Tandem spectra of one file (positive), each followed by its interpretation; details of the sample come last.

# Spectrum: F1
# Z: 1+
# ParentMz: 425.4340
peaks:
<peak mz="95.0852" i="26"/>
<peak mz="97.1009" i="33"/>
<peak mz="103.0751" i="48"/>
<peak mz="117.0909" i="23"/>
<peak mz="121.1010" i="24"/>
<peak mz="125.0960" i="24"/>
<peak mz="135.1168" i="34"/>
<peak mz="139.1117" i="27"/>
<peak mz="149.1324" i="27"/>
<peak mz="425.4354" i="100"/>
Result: Ion formula C28H57O2+; adduct and structure open. (p = 0.98). Observed at 24.1 min.
Peaks: 425.4354 = C28H57O2+ (precursor) | 149.1324 = C11H17+ | 139.1117 = C9H15O+ | 135.1168 = C10H15+ | 125.0960 = C8H13O+ | 121.1010 = C9H13+ | 117.0909 = C6H13O2+ | 103.0751 = C5H11O2+ | 97.1009 = C7H13+ | 95.0852 = C7H11+

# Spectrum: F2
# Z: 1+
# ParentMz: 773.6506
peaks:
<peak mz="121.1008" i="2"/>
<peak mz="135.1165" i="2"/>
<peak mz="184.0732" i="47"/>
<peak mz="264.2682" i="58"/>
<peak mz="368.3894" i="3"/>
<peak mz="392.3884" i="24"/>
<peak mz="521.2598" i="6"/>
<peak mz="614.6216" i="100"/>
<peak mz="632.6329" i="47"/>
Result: Ion formula C44H90N2O6P+; adduct and structure open. Likely class: Organic phosphoric acids and derivatives. (p = 1.00). Observed at 24.2 min.
Peaks: 632.6329 = C42H82NO2+ | 614.6216 = C42H80NO+ | 392.3884 = C26H50NO+ | 264.2682 = C18H34N+ | 184.0732 = C5H15NO4P+

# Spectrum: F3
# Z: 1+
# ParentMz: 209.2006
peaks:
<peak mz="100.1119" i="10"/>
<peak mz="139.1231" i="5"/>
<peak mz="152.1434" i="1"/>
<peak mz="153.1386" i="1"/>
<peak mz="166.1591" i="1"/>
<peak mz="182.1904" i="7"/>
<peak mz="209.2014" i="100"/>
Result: Likely formula C13H24N2 ([M+H]+, ion C13H25N2+). (p = 0.82). Observed at 24.7 min.
Peaks: 209.2014 = C13H25N2+ (precursor) | 182.1904 = C12H24N+ loss of HCN | 166.1591 = C11H20N+ loss of C2H5N | 153.1386 = C9H17N2+ loss of C4H8 | 152.1434 = C10H18N+ loss of C3H7N | 139.1231 = C8H15N2+ loss of C5H10 | 100.1119 = C6H14N+

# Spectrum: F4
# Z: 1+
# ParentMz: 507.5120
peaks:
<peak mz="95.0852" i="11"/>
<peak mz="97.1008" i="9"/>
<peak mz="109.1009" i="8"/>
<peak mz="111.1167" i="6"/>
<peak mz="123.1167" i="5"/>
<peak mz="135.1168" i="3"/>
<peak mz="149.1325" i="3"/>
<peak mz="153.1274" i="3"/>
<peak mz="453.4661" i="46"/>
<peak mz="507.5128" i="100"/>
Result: Ion formula probably C34H67O2+. (p = 0.52). Observed at 25.2 min.
Peaks: 507.5128 = C34H67O2+ (precursor) | 453.4661 = C30H61O2+ loss of C4H6 | 153.1274 = C10H17O+ | 149.1325 = C11H17+ | 135.1168 = C10H15+ | 123.1167 = C9H15+ | 111.1167 = C8H15+ | 109.1009 = C8H13+ | 97.1008 = C7H13+ | 95.0852 = C7H11+

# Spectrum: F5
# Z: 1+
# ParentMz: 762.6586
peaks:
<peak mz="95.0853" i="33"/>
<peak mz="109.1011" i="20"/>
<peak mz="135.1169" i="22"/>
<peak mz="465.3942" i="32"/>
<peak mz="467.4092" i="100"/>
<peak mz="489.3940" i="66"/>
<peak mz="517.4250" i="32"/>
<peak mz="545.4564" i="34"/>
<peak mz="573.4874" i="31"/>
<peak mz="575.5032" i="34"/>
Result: Lipid: TG 44:3 (C47H84O6, [M+NH4]+). Only the total of carbons and double bonds is known. Observed at 25.5 min.
Peaks: 575.5032 = C37H67O4+ | 573.4874 = C37H65O4+ | 545.4564 = C35H61O4+ | 517.4250 = C33H57O4+ | 489.3940 = C31H53O4+ | 467.4092 = C29H55O4+ | 465.3942 = C29H53O4+ | 135.1169 = C10H15+ | 109.1011 = C8H13+ | 95.0853 = C7H11+

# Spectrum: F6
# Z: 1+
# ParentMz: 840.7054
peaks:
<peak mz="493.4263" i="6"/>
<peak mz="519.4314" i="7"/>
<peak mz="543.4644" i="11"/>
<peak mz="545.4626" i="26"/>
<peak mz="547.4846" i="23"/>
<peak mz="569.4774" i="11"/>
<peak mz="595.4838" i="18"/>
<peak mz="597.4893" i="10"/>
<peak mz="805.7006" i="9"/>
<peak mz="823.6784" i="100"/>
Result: Likely formula C53H90O6 ([M+NH4]+, ion C53H94NO6+). (p = 0.99). Observed at 25.7 min.
Peaks: 823.6784 = C53H91O6+ loss of NH3 | 597.4893 = C39H65O4+ | 569.4774 = C34H65O6+ | 543.4644 = C35H61NO3+• | 493.4263 = C31H57O4+

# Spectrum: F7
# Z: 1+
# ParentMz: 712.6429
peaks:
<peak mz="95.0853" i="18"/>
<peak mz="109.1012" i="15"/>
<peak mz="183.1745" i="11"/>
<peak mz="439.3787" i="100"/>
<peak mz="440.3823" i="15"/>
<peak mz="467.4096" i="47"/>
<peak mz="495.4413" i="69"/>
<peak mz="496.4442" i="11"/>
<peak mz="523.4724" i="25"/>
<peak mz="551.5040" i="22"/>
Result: triacylglycerol; TG 40:0; C43H82O6; [M+NH4]+. Only the total of carbons and double bonds is known. Observed at 25.8 min.
Peaks: 551.5040 = C35H67O4+ | 523.4724 = C33H63O4+ | 495.4413 = C31H59O4+ | 467.4096 = C29H55O4+ | 439.3787 = C27H51O4+ | 183.1745 = C12H23O+ | 109.1012 = C8H13+ | 95.0853 = C7H11+

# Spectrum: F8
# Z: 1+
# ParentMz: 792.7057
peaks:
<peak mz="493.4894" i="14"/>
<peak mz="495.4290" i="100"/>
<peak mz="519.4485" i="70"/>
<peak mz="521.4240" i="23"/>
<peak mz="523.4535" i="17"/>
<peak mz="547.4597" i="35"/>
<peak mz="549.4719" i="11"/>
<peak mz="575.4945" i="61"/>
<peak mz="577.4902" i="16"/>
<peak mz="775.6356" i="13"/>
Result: Ion formula C49H94NO6+; adduct and structure open. Likely class: Glycerolipids. (p = 1.00). Observed at 26.6 min.
Peaks: 547.4597 = C34H61NO4+•

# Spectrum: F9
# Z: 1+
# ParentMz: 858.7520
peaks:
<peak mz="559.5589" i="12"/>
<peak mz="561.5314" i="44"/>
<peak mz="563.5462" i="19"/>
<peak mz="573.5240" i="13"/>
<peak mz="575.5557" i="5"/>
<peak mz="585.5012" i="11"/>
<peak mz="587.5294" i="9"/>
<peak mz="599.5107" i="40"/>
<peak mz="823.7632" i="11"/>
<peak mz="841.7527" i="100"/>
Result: Ion formula C54H100NO6+; adduct and structure open. (p = 1.00). Observed at 26.9 min.
Peaks: 841.7527 = C54H99NO5+• | 573.5240 = C38H69O3+

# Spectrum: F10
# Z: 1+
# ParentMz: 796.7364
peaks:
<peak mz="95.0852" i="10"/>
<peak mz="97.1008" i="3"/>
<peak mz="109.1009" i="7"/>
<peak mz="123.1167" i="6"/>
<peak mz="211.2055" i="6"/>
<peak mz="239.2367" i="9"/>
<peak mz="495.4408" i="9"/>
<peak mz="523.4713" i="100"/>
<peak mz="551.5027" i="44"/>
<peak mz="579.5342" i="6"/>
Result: triacylglycerol; TG 46:0; C49H94O6; [M+NH4]+. Sum composition; the individual chains are not resolved. Observed at 27.5 min.
Peaks: 579.5342 = C37H71O4+ | 551.5027 = C35H67O4+ | 523.4713 = C33H63O4+ | 495.4408 = C31H59O4+ | 239.2367 = C16H31O+ | 211.2055 = C14H27O+ | 123.1167 = C9H15+ | 109.1009 = C8H13+ | 95.0852 = C7H11+

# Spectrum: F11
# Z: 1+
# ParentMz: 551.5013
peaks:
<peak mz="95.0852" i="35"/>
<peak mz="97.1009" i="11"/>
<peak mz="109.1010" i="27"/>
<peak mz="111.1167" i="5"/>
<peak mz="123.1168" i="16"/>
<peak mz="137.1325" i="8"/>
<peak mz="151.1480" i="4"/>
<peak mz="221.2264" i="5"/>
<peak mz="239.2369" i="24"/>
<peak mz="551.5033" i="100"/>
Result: Ion formula C35H67O4+; adduct and structure open. (p = 1.00). Observed at 28.1 min.
Peaks: 551.5033 = C35H67O4+ (precursor) | 239.2369 = C16H31O+ | 221.2264 = C16H29+ | 151.1480 = C11H19+ | 137.1325 = C10H17+ | 123.1168 = C9H15+ | 111.1167 = C8H15+ | 109.1010 = C8H13+ | 97.1009 = C7H13+ | 95.0852 = C7H11+

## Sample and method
Species: Homo sapiens
Material: plasma
Extract: modified Folch chloroform/methanol
Method: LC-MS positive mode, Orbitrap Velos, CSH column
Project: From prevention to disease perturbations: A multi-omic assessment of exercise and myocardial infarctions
